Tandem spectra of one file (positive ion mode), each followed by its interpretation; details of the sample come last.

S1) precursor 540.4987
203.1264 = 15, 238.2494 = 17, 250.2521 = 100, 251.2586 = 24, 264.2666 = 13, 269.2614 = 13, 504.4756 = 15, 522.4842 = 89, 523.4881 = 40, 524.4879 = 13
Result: Ion formula C33H66NO4+; adduct and structure open. (p = 1.00). Retention time: 9.3 min.
Peaks: 203.1264 C10H19O4+ | 250.2521 C17H32N+ | 264.2666 C18H34N+ | 504.4756 C33H62NO2+ (loss of 2 H2O) | 522.4842 C33H64NO3+ (loss of H2O)

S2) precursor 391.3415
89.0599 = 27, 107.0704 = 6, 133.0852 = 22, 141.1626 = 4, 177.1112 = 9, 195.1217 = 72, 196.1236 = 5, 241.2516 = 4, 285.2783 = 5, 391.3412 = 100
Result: Likely formula C22H46O5 ([M+H]+, ion C22H47O5+). Class: Organooxygen compounds. (p = 0.98). Retention time: 7.4 min.
Peaks: 107.0704 C4H11O3+ | 141.1626 C10H21+ | 195.1217 C8H19O5+ (loss of C14H28) | 241.2516 C16H33O+ (loss of C6H14O4) | 285.2783 C18H37O2+ (loss of C4H10O3) | 391.3412 C22H47O5+ (precursor)
Structure candidates for C22H46O5 [M+H]+, most likely first: 2-[2-[2-(2-tetradecoxyethoxy)ethoxy]ethoxy]ethanol, CCCCCCCCCCCCCCOCCOCCOCCOCCO (48%) | something else (52%)

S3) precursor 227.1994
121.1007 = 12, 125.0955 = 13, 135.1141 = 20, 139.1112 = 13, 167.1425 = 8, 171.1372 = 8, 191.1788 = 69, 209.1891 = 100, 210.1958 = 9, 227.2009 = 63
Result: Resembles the [M+H]+ spectrum of delta-Tridecalactone (CCCCCCCCC1CCCC(=O)O1, m/z 213.1849); the precursor differs by +CH2. So [M+H]+ of C14H26O2. Suggests one more CH2 (methylated form or homolog). Treat the relationship as a lead only. Retention time: 6.6 min.
Peaks: 121.1007 C9H13+ (loss of C5H14O2) | 125.0955 C8H13O+ (loss of C6H14O) | 139.1112 C9H15O+ (loss of C5H12O) | 167.1425 C11H19O+ (loss of C3H8O) | 171.1372 C10H19O2+ (loss of C4H8) | 191.1788 C14H23+ (loss of 2 H2O) | 209.1891 C14H25O+ (loss of H2O) | 227.2009 C14H27O2+ (precursor)

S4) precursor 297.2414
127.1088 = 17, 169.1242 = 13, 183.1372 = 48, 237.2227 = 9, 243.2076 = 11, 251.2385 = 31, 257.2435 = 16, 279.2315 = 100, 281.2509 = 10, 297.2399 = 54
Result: Ion formula C18H33O3+; adduct and structure open. (p = 0.94). Retention time: 6.4 min.
Peaks: 183.1372 C11H19O2+ (loss of C7H14O) | 279.2315 C18H31O2+ (loss of H2O) | 297.2399 C18H33O3+ (precursor)

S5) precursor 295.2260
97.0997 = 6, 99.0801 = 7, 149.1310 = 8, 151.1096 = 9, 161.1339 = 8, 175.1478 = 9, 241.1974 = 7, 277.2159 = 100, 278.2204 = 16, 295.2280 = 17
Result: Likely formula C18H30O3 ([M+H]+, ion C18H31O3+). (p = 0.84). Retention time: 6.1 min.
Peaks: 97.0997 C7H13+ (loss of C11H18O3) | 99.0801 C6H11O+ (loss of C12H20O2) | 149.1310 C11H17+ (loss of C7H14O3) | 175.1478 C13H19+ (loss of C5H12O3) | 277.2159 C18H29O2+ (loss of H2O) | 295.2280 C18H31O3+ (precursor)

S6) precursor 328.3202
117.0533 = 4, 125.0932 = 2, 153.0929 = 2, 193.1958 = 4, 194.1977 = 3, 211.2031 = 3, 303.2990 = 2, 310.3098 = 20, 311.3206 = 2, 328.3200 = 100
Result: Ion formula C20H42NO2+; adduct and structure open. (p = 0.98). Retention time: 6.2 min.
Peaks: 310.3098 C20H40NO+ (loss of H2O) | 328.3200 C20H42NO2+ (precursor)
Structure candidates for C20H41NO2 [M+H]+, most likely first: N,N-Dimethylsphingosine, CCCCCCCCCCCCCC=CC(O)C(CO)N(C)C (9%) | 6-(tetradecylamino)hexanoic acid, CCCCCCCCCCCCCCNCCCCCC(=O)O (6%) | something else (85%)

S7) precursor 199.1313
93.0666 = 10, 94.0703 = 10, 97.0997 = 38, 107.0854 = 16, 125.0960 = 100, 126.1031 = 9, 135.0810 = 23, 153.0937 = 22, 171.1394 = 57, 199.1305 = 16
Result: Ion formula C11H19O3+; adduct and structure open. (p = 1.00). Retention time: 4.3 min.
Peaks: 97.0997 C7H13+ (loss of C4H6O3) | 107.0854 C8H11+ (loss of C3H8O3) | 125.0960 C8H13O+ (loss of C3H6O2) | 135.0810 C9H11O+ (loss of C2H8O2) | 199.1305 C11H19O3+ (precursor)

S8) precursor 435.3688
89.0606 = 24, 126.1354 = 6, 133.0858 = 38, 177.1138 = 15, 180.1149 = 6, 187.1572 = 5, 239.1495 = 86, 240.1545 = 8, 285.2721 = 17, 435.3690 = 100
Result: Likely formula C24H50O6 ([M+H]+, ion C24H51O6+). Class: Organooxygen compounds. (p = 0.91). Retention time: 7.4 min.
Peaks: 239.1495 C10H23O6+ (loss of C14H28) | 435.3690 C24H51O6+ (precursor)
Structure candidates for C24H50O6 [M+H]+, most likely first: CCCCCCCCCCCCCCOCCOCCOCCOCCOCCO (51%) | something else (49%)

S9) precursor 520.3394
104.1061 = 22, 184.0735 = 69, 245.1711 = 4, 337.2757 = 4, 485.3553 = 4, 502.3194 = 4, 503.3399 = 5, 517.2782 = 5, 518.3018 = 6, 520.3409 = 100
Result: LPC 18:2, C26H50NO7P, [M+H]+; lysophosphatidylcholine by its class-specific fragments. Retention time: 5.7 min.
Peaks: 104.1061 C5H14NO+ | 184.0735 C5H15NO4P+ | 520.3409 C26H51NO7P+ (precursor)

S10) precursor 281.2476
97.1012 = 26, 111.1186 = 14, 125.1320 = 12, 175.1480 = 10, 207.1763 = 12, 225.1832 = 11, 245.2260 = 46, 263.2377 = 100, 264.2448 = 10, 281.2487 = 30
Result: Likely formula C18H32O2 ([M+H]+, ion C18H33O2+). (p = 0.93). Retention time: 7.3 min.
Peaks: 97.1012 C7H13+ (loss of C11H20O2) | 125.1320 C9H17+ (loss of C9H16O2) | 225.1832 C14H25O2+ (loss of C4H8) | 245.2260 C18H29+ (loss of 2 H2O) | 263.2377 C18H31O+ (loss of H2O) | 281.2487 C18H33O2+ (precursor)

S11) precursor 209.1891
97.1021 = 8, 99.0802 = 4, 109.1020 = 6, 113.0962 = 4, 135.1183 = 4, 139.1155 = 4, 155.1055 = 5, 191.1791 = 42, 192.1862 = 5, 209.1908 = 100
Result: Ion formula C14H25O+; adduct and structure open. (p = 1.00). Retention time: 6.6 min.
Peaks: 97.1021 C7H13+ (loss of C7H12O) | 99.0802 C6H11O+ (loss of C8H14) | 109.1020 C8H13+ (loss of C6H12O) | 113.0962 C7H13O+ (loss of C7H12) | 191.1791 C14H23+ (loss of H2O) | 209.1908 C14H25O+ (precursor)

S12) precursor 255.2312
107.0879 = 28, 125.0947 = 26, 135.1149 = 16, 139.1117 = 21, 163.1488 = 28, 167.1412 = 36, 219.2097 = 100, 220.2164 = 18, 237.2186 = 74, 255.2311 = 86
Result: Ion formula C16H31O2+; adduct and structure open. (p = 1.00). Retention time: 6.0 min.
Peaks: 125.0947 C8H13O+ (loss of C8H18O) | 139.1117 C9H15O+ (loss of C7H16O) | 167.1412 C11H19O+ (loss of C5H12O) | 219.2097 C16H27+ (loss of 2 H2O) | 237.2186 C16H29O+ (loss of H2O) | 255.2311 C16H31O2+ (precursor)

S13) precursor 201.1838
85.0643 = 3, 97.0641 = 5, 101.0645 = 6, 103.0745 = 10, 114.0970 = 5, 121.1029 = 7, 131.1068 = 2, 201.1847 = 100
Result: Likely formula C12H24O2 ([M+H]+, ion C12H25O2+). (p = 0.95). Retention time: 6.3 min.
Peaks: 85.0643 C5H9O+ (loss of C7H16O) | 97.0641 C6H9O+ (loss of C6H16O) | 103.0745 C5H11O2+ (loss of C7H14) | 131.1068 C7H15O2+ (loss of C5H10) | 201.1847 C12H25O2+ (precursor)
Structure candidates for C12H24O2 [M+H]+, most likely first: Decyl acetate, CCCCCCCCCCOC(C)=O (44%) | Nonanal propyleneglycol acetal, CCCCCCCCC1OCC(C)O1 (11%) | Methyl undecanoate, CCCCCCCCCCC(=O)OC (6%) | something else (39%)

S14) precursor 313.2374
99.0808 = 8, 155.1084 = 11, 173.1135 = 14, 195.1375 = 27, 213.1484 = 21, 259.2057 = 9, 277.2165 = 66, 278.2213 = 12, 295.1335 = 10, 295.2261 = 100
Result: Ion formula C18H33O4+; adduct and structure open. (p = 1.00). Retention time: 4.2 min.
Peaks: 99.0808 C6H11O+ | 195.1375 C12H19O2+ (loss of C6H14O2) | 213.1484 C12H21O3+ (loss of C6H12O) | 259.2057 C18H27O+ (loss of 3 H2O) | 277.2165 C18H29O2+ (loss of 2 H2O) | 295.2261 C18H31O3+ (loss of H2O)

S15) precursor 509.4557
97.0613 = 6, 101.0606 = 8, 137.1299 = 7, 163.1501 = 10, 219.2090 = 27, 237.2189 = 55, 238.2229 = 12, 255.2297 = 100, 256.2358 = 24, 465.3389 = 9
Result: Ion formula C32H61O4+; adduct and structure open. This ion alone may not settle the call. (p = 0.95). Retention time: 7.2 min.
Peaks: 101.0606 C5H9O2+ | 219.2090 C16H27+ | 237.2189 C16H29O+ | 255.2297 C16H31O2+

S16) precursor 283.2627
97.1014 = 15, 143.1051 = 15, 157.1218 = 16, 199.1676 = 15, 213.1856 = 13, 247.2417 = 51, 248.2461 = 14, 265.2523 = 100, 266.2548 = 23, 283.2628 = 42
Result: Ion formula C18H35O2+; adduct and structure open. (p = 1.00). Retention time: 7.8 min.
Peaks: 97.1014 C7H13+ (loss of C11H22O2) | 143.1051 C8H15O2+ (loss of C10H20) | 157.1218 C9H17O2+ (loss of C9H18) | 199.1676 C12H23O2+ (loss of C6H12) | 213.1856 C13H25O2+ (loss of C5H10) | 247.2417 C18H31+ (loss of 2 H2O) | 265.2523 C18H33O+ (loss of H2O) | 283.2628 C18H35O2+ (precursor)

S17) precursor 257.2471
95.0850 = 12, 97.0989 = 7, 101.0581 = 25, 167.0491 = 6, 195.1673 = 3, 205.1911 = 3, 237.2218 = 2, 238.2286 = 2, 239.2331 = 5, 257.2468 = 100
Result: Likely formula C16H32O2 ([M+H]+, ion C16H33O2+). (p = 0.92). Retention time: 7.5 min.
Peaks: 95.0850 C7H11+ (loss of C9H22O2) | 101.0581 C5H9O2+ (loss of C11H24) | 257.2468 C16H33O2+ (precursor)
Structure candidates for C16H32O2 [M+H]+, most likely first: Tetradecyl acetate, CCCCCCCCCCCCCCOC(C)=O (43%) | hydroxyhexadecanal, O=CCCCCCCCCCCCCCCCO (4%) | something else (53%)

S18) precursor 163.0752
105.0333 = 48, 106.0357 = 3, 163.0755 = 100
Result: Ion formula C10H11O2+; adduct and structure open. May be an in-source fragment. (p = 0.98). Retention time: 6.1 min.
Peaks: 105.0333 C7H5O+ (loss of C3H6O) | 163.0755 C10H11O2+ (precursor)

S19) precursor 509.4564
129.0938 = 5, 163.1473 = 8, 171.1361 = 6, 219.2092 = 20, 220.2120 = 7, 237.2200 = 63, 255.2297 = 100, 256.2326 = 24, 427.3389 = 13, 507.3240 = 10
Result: Ion formula C32H61O4+; adduct and structure open. (p = 1.00). Retention time: 7.2 min.
Peaks: 163.1473 C12H19+ | 171.1361 C10H19O2+ | 219.2092 C16H27+ | 237.2200 C16H29O+ | 255.2297 C16H31O2+

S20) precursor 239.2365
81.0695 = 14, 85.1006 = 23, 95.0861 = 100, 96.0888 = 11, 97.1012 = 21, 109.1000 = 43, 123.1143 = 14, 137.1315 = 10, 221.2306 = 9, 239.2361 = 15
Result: Ion formula C16H31O+; adduct and structure open. Class: Fatty Acyls. (p = 1.00). Retention time: 7.6 min.
Peaks: 81.0695 C6H9+ (loss of C10H22O) | 85.1006 C6H13+ (loss of C10H18O) | 95.0861 C7H11+ (loss of C9H20O) | 97.1012 C7H13+ (loss of C9H18O) | 109.1000 C8H13+ (loss of C8H18O) | 137.1315 C10H17+ (loss of C6H14O) | 239.2361 C16H31O+ (precursor)

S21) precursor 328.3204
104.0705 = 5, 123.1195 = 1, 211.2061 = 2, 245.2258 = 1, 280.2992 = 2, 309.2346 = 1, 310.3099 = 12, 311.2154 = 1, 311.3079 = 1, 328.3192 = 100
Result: Ion formula C20H42NO2+; adduct and structure open. (p = 0.99). Retention time: 6.2 min.
Peaks: 104.0705 C4H10NO2+ | 211.2061 C14H27O+ (loss of C6H15NO) | 280.2992 C19H38N+ (loss of CH4O2) | 310.3099 C20H40NO+ (loss of H2O) | 328.3192 C20H42NO2+ (precursor)

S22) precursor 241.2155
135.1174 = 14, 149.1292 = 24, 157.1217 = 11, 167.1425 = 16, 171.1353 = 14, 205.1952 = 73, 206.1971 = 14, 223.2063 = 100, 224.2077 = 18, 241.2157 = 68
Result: Likely formula C15H28O2 ([M+H]+, ion C15H29O2+). (p = 0.93). Retention time: 6.9 min.
Peaks: 157.1217 C9H17O2+ (loss of C6H12) | 167.1425 C11H19O+ (loss of C4H10O) | 205.1952 C15H25+ (loss of 2 H2O) | 223.2063 C15H27O+ (loss of H2O) | 241.2157 C15H29O2+ (precursor)

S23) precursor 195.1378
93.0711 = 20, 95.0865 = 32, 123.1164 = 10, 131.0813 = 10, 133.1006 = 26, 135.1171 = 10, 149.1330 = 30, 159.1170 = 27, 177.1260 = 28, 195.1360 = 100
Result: Ion formula C12H19O2+; adduct and structure open. (p = 0.99). Retention time: 4.2 min.
Peaks: 95.0865 C7H11+ (loss of C5H8O2) | 123.1164 C9H15+ (loss of C3H4O2) | 133.1006 C10H13+ (loss of C2H6O2) | 135.1171 C10H15+ (loss of C2H4O2) | 149.1330 C11H17+ (loss of CH2O2) | 159.1170 C12H15+ (loss of 2 H2O) | 177.1260 C12H17O+ (loss of H2O) | 195.1360 C12H19O2+ (precursor)

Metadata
Organism: Homo sapiens
Instrument: maXis
Preparation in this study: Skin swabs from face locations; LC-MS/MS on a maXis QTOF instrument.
Sample metadata: treatment: Colgate facial cleanser; material: facial skin swab; time: day 1, 24 hours after first use
Dataset: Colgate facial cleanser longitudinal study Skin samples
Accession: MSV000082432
